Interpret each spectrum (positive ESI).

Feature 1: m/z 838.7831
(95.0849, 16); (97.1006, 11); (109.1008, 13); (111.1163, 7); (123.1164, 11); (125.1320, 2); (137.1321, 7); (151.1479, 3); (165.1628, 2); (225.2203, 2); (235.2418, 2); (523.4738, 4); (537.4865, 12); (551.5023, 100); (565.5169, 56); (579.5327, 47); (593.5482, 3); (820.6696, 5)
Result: triacylglycerol; TG 49:0; C52H100O6; [M+NH4]+. Sum composition; the individual chains are not resolved. tR 28.3 min.

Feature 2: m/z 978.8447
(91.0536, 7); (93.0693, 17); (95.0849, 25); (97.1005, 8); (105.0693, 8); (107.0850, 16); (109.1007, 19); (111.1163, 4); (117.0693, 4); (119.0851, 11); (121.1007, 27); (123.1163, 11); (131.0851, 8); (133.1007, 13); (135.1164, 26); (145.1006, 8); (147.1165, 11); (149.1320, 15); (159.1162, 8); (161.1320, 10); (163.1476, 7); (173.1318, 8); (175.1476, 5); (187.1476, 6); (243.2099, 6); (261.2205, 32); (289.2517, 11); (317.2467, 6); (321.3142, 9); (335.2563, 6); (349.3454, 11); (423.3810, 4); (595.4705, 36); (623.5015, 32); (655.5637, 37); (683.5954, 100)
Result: triacylglycerol; TG 60:7; C63H108O6; [M+NH4]+. tR 28.2 min.

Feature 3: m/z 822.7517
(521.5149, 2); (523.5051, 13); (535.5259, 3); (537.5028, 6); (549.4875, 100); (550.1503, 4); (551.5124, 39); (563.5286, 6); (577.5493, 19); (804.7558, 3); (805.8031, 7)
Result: Fragment formulas: 549.4875 C35H65O4+, 523.5051 C34H67O3+. C51H100NO6+; most likely C51H96O6 as [M+NH4]+. No structure assigned. Likely class: Glycerolipids. tR 28.0 min.

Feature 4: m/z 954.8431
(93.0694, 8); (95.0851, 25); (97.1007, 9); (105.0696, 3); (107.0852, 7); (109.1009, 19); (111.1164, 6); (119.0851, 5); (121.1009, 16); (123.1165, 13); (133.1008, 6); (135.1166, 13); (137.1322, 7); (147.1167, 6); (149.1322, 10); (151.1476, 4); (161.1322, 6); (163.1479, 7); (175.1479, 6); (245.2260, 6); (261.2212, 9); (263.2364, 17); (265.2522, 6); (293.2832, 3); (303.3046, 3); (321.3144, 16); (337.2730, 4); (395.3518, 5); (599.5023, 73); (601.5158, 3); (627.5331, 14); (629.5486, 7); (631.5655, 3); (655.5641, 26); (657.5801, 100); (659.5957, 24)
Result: [M+NH4]+ of TG 58:5, C61H108O6 (rule-based lipid annotation). tR 28.4 min.

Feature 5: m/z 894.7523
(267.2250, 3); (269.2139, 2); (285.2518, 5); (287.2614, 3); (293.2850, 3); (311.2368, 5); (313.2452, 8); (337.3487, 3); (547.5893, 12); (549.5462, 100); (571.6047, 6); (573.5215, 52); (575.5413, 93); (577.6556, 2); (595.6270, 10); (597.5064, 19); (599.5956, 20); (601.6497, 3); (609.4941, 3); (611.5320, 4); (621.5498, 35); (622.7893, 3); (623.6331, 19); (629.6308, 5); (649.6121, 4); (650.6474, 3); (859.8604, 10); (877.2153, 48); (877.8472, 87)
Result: Ion formula C57H100NO6+; adduct and structure open. Likely class: Glycerolipids. tR 27.1 min.

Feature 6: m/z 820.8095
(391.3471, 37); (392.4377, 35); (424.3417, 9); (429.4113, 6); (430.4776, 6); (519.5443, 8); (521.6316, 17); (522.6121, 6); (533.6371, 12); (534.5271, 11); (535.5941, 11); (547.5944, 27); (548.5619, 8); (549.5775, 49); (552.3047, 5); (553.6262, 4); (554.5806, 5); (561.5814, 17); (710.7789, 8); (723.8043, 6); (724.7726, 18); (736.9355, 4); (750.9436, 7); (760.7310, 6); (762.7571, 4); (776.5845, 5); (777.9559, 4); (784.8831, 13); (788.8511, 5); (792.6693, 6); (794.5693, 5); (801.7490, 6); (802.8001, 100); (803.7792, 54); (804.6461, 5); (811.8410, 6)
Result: Ion formula C53H106NO4+; adduct and structure open. Likely class: Sphingolipids. tR 30.0 min.

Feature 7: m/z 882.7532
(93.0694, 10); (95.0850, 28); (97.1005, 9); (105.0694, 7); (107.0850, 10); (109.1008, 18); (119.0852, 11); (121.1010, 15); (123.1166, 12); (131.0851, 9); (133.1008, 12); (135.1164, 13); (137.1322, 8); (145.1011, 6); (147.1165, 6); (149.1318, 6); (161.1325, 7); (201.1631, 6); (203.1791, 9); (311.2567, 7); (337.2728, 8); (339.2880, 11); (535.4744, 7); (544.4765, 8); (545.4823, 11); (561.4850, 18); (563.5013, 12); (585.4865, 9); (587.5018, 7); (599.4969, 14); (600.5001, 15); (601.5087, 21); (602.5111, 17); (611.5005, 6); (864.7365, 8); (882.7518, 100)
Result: Peaks explained: 561.4850 C36H65O4+, 109.1008 C8H13+, 95.0850 C7H11+. Ion formula C56H100NO6+; adduct and structure open. Likely class: Glycerolipids. tR 27.1 min.

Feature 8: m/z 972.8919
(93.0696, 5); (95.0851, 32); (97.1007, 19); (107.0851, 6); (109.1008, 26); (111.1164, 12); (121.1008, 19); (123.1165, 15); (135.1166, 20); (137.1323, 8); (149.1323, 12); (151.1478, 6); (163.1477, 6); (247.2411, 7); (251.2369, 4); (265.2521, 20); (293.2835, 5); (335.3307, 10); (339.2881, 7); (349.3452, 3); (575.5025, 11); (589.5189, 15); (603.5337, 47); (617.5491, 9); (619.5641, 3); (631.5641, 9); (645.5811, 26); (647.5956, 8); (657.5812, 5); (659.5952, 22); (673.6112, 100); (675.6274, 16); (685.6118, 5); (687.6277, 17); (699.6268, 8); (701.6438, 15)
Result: triacylglycerol; TG 59:3; C62H114O6; [M+NH4]+. tR 30.0 min.

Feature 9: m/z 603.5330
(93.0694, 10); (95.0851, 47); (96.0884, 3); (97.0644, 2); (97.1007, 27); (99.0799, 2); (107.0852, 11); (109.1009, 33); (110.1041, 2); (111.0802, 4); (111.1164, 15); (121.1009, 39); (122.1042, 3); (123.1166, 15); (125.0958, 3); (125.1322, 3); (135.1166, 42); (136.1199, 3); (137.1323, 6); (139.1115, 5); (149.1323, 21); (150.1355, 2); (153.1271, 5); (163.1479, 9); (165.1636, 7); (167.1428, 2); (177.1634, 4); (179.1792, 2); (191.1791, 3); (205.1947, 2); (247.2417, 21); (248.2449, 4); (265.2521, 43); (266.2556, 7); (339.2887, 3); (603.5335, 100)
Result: Main product ions: 265.2521 C18H33O+, 95.0851 C7H11+. Ion formula C39H71O4+; adduct and structure open. Likely class: Glycerolipids. tR 28.4 min.

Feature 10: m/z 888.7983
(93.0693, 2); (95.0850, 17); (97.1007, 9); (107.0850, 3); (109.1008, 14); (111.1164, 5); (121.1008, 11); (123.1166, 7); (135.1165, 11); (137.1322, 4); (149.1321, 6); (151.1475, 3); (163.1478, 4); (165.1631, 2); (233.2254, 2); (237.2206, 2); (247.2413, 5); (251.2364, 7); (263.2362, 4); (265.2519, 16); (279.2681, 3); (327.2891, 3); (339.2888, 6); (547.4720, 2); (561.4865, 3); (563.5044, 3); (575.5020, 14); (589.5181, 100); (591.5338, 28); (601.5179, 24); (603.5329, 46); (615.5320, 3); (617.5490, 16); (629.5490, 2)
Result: Level 3: TG 53:3 | C56H102O6 | [M+NH4]+. tR 28.1 min.

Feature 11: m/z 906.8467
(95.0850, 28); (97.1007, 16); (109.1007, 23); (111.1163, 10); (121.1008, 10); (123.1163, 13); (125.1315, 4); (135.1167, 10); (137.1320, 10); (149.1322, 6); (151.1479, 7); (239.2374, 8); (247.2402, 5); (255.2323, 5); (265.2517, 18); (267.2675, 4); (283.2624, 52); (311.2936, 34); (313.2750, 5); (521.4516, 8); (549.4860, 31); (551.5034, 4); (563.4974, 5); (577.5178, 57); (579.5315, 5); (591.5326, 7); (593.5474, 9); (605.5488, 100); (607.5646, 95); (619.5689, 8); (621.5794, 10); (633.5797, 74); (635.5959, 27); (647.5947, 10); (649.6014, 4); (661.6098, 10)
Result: Main product ions: 633.5797 C41H77O4+, 607.5646 C39H75O4+, 605.5488 C39H73O4+. triacylglycerol; TG 54:1; C57H108O6; [M+NH4]+. tR 29.8 min.

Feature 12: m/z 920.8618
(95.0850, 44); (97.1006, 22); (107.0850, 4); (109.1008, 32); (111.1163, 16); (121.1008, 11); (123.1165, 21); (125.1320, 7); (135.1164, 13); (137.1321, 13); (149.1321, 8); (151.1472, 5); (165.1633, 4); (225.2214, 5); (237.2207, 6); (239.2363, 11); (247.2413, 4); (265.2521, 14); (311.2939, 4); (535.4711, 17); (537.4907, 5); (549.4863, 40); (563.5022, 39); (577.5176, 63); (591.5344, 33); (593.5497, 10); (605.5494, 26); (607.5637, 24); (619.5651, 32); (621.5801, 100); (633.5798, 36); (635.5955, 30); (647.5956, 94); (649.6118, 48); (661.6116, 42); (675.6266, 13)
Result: [M+NH4]+ of TG 55:1, C58H110O6 (rule-based lipid annotation). Sum composition; the individual chains are not resolved. tR 30.1 min.

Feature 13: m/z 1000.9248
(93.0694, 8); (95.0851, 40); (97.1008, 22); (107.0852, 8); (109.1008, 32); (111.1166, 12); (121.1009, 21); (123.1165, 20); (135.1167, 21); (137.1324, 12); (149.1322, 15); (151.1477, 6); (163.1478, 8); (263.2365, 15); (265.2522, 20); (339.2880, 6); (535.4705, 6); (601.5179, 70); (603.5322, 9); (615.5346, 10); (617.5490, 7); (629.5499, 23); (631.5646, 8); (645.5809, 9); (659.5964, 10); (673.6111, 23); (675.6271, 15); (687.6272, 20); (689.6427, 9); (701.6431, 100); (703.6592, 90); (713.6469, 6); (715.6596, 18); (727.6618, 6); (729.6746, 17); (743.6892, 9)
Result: Level 3: TG 61:3 | C64H118O6 | [M+NH4]+. tR 31.0 min.

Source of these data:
Source given for the study: soil microbial community
Acquired on: LTQ Orbitrap Velos Pro
Time: 10 min after wet-up
Treatment: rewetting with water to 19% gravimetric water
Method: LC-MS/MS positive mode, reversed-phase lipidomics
Material: arid grassland soil
Data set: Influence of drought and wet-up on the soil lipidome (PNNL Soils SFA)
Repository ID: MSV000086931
